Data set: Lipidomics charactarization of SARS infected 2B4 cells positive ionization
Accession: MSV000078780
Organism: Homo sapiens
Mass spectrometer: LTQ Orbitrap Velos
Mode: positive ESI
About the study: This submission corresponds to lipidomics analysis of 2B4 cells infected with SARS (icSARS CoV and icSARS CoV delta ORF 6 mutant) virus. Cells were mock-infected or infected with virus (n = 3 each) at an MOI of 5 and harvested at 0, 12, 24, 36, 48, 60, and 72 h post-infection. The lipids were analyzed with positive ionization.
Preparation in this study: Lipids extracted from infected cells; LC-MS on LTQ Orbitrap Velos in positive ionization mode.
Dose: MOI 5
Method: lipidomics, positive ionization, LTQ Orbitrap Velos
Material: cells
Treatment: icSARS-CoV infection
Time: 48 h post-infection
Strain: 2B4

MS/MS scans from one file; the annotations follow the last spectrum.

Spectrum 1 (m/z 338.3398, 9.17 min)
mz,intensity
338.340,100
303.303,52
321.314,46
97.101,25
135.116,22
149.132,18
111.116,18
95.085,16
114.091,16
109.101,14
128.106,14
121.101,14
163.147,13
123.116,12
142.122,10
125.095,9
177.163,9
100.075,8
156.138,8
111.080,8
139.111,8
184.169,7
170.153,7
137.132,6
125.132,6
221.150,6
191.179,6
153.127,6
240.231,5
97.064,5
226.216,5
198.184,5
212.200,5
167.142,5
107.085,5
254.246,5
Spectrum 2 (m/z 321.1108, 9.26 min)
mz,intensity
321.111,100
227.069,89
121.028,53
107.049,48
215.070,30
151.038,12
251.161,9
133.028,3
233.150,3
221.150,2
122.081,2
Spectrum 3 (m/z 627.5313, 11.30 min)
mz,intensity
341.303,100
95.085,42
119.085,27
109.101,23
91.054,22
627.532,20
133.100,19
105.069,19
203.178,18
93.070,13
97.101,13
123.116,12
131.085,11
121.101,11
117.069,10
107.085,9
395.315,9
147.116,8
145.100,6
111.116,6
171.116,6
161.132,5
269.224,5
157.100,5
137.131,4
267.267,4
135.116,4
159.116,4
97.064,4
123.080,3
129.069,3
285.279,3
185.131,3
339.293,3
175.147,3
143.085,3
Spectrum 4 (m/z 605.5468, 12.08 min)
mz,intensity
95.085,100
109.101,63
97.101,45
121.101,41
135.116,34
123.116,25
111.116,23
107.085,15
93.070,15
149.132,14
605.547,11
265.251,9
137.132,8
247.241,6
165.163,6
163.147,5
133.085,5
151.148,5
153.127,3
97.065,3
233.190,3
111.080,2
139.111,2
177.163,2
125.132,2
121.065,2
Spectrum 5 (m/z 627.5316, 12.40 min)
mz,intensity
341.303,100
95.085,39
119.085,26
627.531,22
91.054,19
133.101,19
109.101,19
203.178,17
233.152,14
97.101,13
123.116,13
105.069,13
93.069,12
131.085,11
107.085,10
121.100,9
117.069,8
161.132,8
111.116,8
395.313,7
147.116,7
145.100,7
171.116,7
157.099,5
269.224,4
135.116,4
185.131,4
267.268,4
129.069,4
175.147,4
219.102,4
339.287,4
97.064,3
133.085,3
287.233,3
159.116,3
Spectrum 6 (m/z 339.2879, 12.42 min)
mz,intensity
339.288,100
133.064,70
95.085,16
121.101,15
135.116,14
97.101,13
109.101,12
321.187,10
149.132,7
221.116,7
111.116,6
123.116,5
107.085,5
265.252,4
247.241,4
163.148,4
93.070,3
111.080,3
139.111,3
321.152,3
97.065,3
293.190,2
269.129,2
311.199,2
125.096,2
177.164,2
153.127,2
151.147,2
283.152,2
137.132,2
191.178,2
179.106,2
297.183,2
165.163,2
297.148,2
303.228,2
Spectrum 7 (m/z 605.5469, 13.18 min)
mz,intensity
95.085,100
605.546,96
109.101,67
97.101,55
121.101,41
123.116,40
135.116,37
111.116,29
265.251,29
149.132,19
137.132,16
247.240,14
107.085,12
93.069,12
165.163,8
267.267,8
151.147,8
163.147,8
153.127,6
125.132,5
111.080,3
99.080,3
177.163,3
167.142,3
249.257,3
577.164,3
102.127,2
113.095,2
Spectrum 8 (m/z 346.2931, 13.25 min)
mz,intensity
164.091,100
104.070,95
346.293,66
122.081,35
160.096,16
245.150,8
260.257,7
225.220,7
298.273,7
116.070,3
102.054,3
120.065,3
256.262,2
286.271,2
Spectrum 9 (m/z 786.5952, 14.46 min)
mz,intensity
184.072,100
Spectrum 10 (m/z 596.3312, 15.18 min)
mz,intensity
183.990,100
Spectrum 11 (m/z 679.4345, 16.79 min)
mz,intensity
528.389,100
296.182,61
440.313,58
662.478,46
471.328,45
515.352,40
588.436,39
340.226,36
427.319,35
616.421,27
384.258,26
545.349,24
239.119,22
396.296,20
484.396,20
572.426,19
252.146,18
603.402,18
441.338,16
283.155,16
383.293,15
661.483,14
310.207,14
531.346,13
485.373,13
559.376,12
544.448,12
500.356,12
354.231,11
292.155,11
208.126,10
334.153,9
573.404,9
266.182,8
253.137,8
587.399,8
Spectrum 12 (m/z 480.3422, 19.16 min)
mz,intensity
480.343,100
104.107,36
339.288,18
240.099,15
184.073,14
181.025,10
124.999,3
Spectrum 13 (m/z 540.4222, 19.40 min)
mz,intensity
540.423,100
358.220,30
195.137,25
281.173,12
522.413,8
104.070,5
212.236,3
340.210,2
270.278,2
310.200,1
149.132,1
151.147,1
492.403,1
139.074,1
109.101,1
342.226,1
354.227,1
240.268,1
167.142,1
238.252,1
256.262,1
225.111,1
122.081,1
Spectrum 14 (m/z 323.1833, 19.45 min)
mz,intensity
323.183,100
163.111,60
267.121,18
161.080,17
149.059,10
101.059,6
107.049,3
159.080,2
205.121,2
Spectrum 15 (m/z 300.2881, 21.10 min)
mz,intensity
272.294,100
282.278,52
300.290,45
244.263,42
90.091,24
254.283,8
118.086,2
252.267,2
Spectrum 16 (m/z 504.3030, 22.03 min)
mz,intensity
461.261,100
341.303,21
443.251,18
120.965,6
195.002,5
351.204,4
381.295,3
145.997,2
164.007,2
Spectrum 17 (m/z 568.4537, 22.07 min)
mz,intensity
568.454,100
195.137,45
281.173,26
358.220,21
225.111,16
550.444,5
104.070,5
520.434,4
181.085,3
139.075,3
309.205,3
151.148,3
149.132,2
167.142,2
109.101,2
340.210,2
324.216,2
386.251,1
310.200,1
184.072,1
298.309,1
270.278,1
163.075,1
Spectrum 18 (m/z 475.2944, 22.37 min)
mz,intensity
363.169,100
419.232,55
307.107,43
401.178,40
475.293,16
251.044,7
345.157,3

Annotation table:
1 (338.3398): Ion C22H44NO+, likely [M+H]+ of C22H43NO; structure open.
Peaks: 95.085: C7H11+; 97.064: C6H9O+; 97.101: C7H13+; 100.075: C5H10NO+; 107.085: C8H11+; 109.101: C8H13+; 111.080: C7H11O+; 111.116: C8H15+; 114.091: C6H12NO+; 121.101: C9H13+; 123.116: C9H15+; 125.095: C8H13O+; 125.132: C9H17+; 128.106: C7H14NO+; 135.116: C10H15+; 137.132: C10H17+; 139.111: C9H15O+; 142.122: C8H16NO+; 149.132: C11H17+; 153.127: C10H17O+; 156.138: C9H18NO+; 163.147: C12H19+; 167.142: C11H19O+; 170.153: C10H20NO+; 177.163: C13H21+; 184.169: C11H22NO+; 198.184: C12H24NO+; 212.200: C13H26NO+; 226.216: C14H28NO+; 240.231: C15H30NO+; 254.246: C16H32NO+; 303.303: C22H39+; 321.314: C22H41O+; 338.340: C22H44NO+ precursor
2 (321.1108): Ion C20H17O4+, likely [M+H]+ of C20H16O4; structure open.
Peaks: 107.049: C7H7O+; 121.028: C7H5O2+; 151.038: C8H7O3+; 215.070: C13H11O3+; 227.069: C14H11O3+; 321.111: C20H17O4+ precursor
3 (627.5313): Ion C41H71O4+, likely [M+H-H2O]+ of C41H72O5; structure open. Class: Glycerolipids.
Peaks: 91.054: C7H7+; 93.070: C7H9+; 95.085: C7H11+; 97.101: C7H13+; 105.069: C8H9+; 107.085: C8H11+; 109.101: C8H13+; 111.116: C8H15+; 117.069: C9H9+; 119.085: C9H11+; 121.101: C9H13+; 123.116: C9H15+; 131.085: C10H11+; 133.100: C10H13+; 135.116: C10H15+; 137.131: C10H17+; 145.100: C11H13+; 147.116: C11H15+; 157.100: C12H13+; 161.132: C12H17+; 171.116: C13H15+; 203.178: C15H23+; 267.267: C18H35O+; 269.224: C20H29+; 341.303: C21H41O3+; 395.315: C24H43O4+; 627.532: C41H71O4+ precursor
4 (605.5468): Ion C39H73O4+, likely [M+H-H2O]+ of C39H74O5; structure open.
Peaks: 93.070: C7H9+; 95.085: C7H11+; 97.101: C7H13+; 107.085: C8H11+; 109.101: C8H13+; 111.116: C8H15+; 121.101: C9H13+; 123.116: C9H15+; 135.116: C10H15+; 137.132: C10H17+; 149.132: C11H17+; 151.148: C11H19+; 163.147: C12H19+; 165.163: C12H21+; 247.241: C18H31+; 265.251: C18H33O+; 605.547: C39H73O4+ precursor
5 (627.5316): Ion C41H71O4+, likely [M+H-H2O]+ of C41H72O5; structure open.
Peaks: 91.054: C7H7+; 93.069: C7H9+; 95.085: C7H11+; 97.101: C7H13+; 105.069: C8H9+; 107.085: C8H11+; 109.101: C8H13+; 111.116: C8H15+; 117.069: C9H9+; 119.085: C9H11+; 121.100: C9H13+; 123.116: C9H15+; 131.085: C10H11+; 133.101: C10H13+; 135.116: C10H15+; 145.100: C11H13+; 147.116: C11H15+; 157.099: C12H13+; 161.132: C12H17+; 171.116: C13H15+; 203.178: C15H23+; 233.152: C15H21O2+; 341.303: C21H41O3+; 395.313: C24H43O4+; 627.531: C41H71O4+ precursor
6 (339.2879): Ion formula C21H39O3+; adduct and structure open. May be an in-source fragment.
Peaks: 93.070: C7H9+; 95.085: C7H11+; 97.101: C7H13+; 107.085: C8H11+; 109.101: C8H13+; 111.080: C7H11O+; 111.116: C8H15+; 121.101: C9H13+; 123.116: C9H15+; 133.064: C9H9O+; 135.116: C10H15+; 139.111: C9H15O+; 149.132: C11H17+; 163.148: C12H19+; 247.241: C18H31+; 265.252: C18H33O+; 339.288: C21H39O3+ precursor
7 (605.5469): Ion C39H73O4+, likely [M+H-H2O]+ of C39H74O5; structure open.
Peaks: 93.069: C7H9+; 95.085: C7H11+; 97.101: C7H13+; 107.085: C8H11+; 109.101: C8H13+; 111.116: C8H15+; 121.101: C9H13+; 123.116: C9H15+; 125.132: C9H17+; 135.116: C10H15+; 137.132: C10H17+; 149.132: C11H17+; 151.147: C11H19+; 153.127: C10H17O+; 163.147: C12H19+; 165.163: C12H21+; 247.240: C18H31+; 265.251: C18H33O+; 267.267: C18H35O+; 605.546: C39H73O4+ precursor
8 (346.2931): Ion formula C19H40NO4+; adduct and structure open.
Peaks: 104.070: C4H10NO2+; 122.081: C4H12NO3+; 160.096: C7H14NO3+; 164.091: C6H14NO4+; 225.220: C15H29O+; 260.257: C15H34NO2+; 298.273: C18H36NO2+; 346.293: C19H40NO4+ precursor
9 (786.5952): Ion formula C44H85NO8P+; adduct and structure open.
Peaks: 184.072: C5H15NO4P+
10 (596.3312): Not annotated.
11 (679.4345): Unknown.
12 (480.3422): Ion C24H51NO6P+, likely [M+H]+ of C24H50NO6P; structure open.
Peaks: 104.107: C5H14NO+; 124.999: C2H6O4P+; 181.025: C5H10O5P+; 184.073: C5H15NO4P+; 240.099: C8H19NO5P+; 339.288: C21H39O3+; 480.343: C24H51NO6P+ precursor
13 (540.4222): Best ion formula, uncertain: C31H58NO6+.
Peaks: 104.070: C4H10NO2+; 195.137: C12H19O2+; 212.236: C14H30N+; 270.278: C17H36NO+; 281.173: C16H25O4+; 310.200: C17H28NO4+; 340.210: C18H30NO5+; 358.220: C18H32NO6+; 522.413: C31H56NO5+; 540.423: C31H58NO6+ precursor
14 (323.1833): Best ion formula, uncertain: C18H27O5+.
Possible structures for C18H26O5 [M+H]+ (probability): CC(C)(C)c1cc(CCC(=O)OCC2(CO)COC2)ccc1O (in silico) 14%; not listed 86%
Peaks: 101.059: C5H9O2+; 107.049: C7H7O+; 149.059: C9H9O2+; 161.080: C7H13O4+; 163.111: C11H15O+; 267.121: C14H19O5+; 323.183: C18H27O5+ precursor
15 (300.2881): Ion C18H38NO2+, likely [M+H]+ of C18H37NO2; structure open.
Peaks: 90.091: C4H12NO+; 244.263: C15H34NO+; 254.283: C17H36N+; 272.294: C17H38NO+; 282.278: C18H36NO+; 300.290: C18H38NO2+ precursor
16 (504.3030): [M+Na]+ of LPE 18:0, C23H48NO7P; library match, given at the level the spectrum supports. The spectrum gives chain length, not branching or attachment site.
Peaks: 145.997: C2H6NNaO3P+; 164.007: C2H8NNaO4P+; 195.002: C3H9NaO6P+; 341.303: C21H41O3+; 381.295: C21H42NaO4+; 443.251: C21H41NaO6P+; 461.261: C21H43NaO7P+
17 (568.4537): Best ion formula, uncertain: C33H62NO6+.
Peaks: 104.070: C4H10NO2+; 109.101: C8H13+; 139.075: C8H11O2+; 149.132: C11H17+; 151.148: C11H19+; 167.142: C11H19O+; 181.085: C10H13O3+; 195.137: C12H19O2+; 225.111: C12H17O4+; 281.173: C16H25O4+; 309.205: C18H29O4+; 358.220: C18H32NO6+; 520.434: C32H58NO4+; 550.444: C33H60NO5+; 568.454: C33H62NO6+ precursor
18 (475.2944): Ion C28H44O4P+, likely [M+H]+ of C28H43O4P; structure open.
Possible structures for C28H43O4P [M+H]+ (probability): bis(2,4-ditert-butylphenyl) hydrogen phosphate, CC(C)(C)c1ccc(OP(=O)(O)Oc2ccc(C(C)(C)C)cc2C(C)(C)C)c(C(C)(C)C)c1 35%; not listed 65%
Peaks: 251.044: C12H12O4P+; 307.107: C16H20O4P+; 363.169: C20H28O4P+; 419.232: C24H36O4P+; 475.293: C28H44O4P+ precursor
